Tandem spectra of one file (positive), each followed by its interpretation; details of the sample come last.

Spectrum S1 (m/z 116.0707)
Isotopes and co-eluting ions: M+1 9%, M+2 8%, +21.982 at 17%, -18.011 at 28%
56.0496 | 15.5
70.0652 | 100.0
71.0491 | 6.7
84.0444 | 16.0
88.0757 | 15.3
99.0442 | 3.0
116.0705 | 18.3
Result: The ion is C5H10NO2+. Class: Carboxylic acids and derivatives. RT = 899 s CE 35.
Assigned peaks: 56.0496 = C3H6N+; 70.0652 = C4H8N+; 71.0491 = C4H7O+; 84.0444 = C4H6NO+; 88.0757 = C4H10NO+; 116.0705 = C5H10NO2+ precursor

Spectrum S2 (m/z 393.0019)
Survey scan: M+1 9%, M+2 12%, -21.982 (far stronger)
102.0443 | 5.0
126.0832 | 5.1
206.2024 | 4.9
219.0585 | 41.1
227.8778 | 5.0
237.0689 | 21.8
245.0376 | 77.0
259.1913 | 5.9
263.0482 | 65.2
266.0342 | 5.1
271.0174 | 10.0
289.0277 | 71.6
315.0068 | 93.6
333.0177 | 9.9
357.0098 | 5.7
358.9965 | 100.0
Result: Not annotated. RT = 897 s CE 35.

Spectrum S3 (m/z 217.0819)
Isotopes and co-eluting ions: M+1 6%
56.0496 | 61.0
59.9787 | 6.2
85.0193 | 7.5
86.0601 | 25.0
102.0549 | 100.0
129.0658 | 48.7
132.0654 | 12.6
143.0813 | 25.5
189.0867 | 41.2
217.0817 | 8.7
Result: The ion is C8H13N2O5+. Class: Carboxylic acids and derivatives. RT = 897 s CE 35.
Structure candidates for C8H14N2O6 [M+H-H2O]+, most likely first: Ethylenediaminetriacetic acid, O=C(O)CNCCN(CC(=O)O)CC(=O)O (30%); other (70%)
Assigned peaks: 56.0496 = C3H6N+; 86.0601 = C4H8NO+; 102.0549 = C4H8NO2+; 129.0658 = C5H9N2O2+; 132.0654 = C5H10NO3+; 143.0813 = C6H11N2O2+; 189.0867 = C7H13N2O4+; 217.0817 = C8H13N2O5+ precursor

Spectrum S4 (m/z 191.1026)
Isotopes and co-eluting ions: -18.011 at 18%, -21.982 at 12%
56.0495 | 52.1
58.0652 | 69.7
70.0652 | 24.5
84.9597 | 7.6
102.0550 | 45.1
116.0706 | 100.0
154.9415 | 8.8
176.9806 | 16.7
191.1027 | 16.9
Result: Likely formula C7H14N2O4 ([M+H]+, ion C7H15N2O4+). RT = 897 s CE 35.
Assigned peaks: 56.0495 = C3H6N+; 58.0652 = C3H8N+; 70.0652 = C4H8N+; 102.0550 = C4H8NO2+; 116.0706 = C5H10NO2+; 191.1027 = C7H15N2O4+ precursor

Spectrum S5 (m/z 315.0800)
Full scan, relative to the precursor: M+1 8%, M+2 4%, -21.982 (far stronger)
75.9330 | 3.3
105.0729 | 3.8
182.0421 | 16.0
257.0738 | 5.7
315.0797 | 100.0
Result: Best structure, with high confidence: EDTA, O=C(O)CN(CCN(CC(=O)O)CC(=O)O)CC(=O)O (C10H16N2O8, [M+Na]+). Class: Carboxylic acids and derivatives. RT = 899 s CE 35.
Structure candidates for C10H16N2O8 [M+Na]+, most likely first: EDTA, O=C(O)CN(CCN(CC(=O)O)CC(=O)O)CC(=O)O (95%); other (5%)
Assigned peaks: 182.0421 = C6H9NNaO4+; 257.0738 = C8H14N2NaO6+; 315.0797 = C10H16N2NaO8+ precursor

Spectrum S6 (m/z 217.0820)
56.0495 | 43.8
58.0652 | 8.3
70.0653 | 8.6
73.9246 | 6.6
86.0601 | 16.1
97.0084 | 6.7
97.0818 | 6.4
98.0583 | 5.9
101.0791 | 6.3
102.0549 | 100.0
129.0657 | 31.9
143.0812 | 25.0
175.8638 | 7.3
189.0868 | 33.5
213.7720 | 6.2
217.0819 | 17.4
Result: The ion is C8H13N2O5+. Class: Carboxylic acids and derivatives. RT = 900 s CE 35.
Structure candidates for C8H14N2O6 [M+H-H2O]+, most likely first: Ethylenediaminetriacetic acid, O=C(O)CNCCN(CC(=O)O)CC(=O)O (30%); other (70%)
Assigned peaks: 56.0495 = C3H6N+; 58.0652 = C3H8N+; 70.0653 = C4H8N+; 86.0601 = C4H8NO+; 102.0549 = C4H8NO2+; 129.0657 = C5H9N2O2+; 143.0812 = C6H11N2O2+; 189.0868 = C7H13N2O4+; 217.0819 = C8H13N2O5+ precursor

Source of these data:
Mass spectrometer: Thermo Orbitrap ID-X tribrid
Study design: Plasma metabolomics of adult COVID-19 patients to find metabolite changes linked to disease severity (non-severe outpatients versus severe hospitalized patients).
Run type: pooled QC
Run details: material: Blood (plasma); chromatography: Reversed phase; Thermo Accucore C18 (100 2.1mm, 2.6um)
Study: Metabolomics of COVID patients
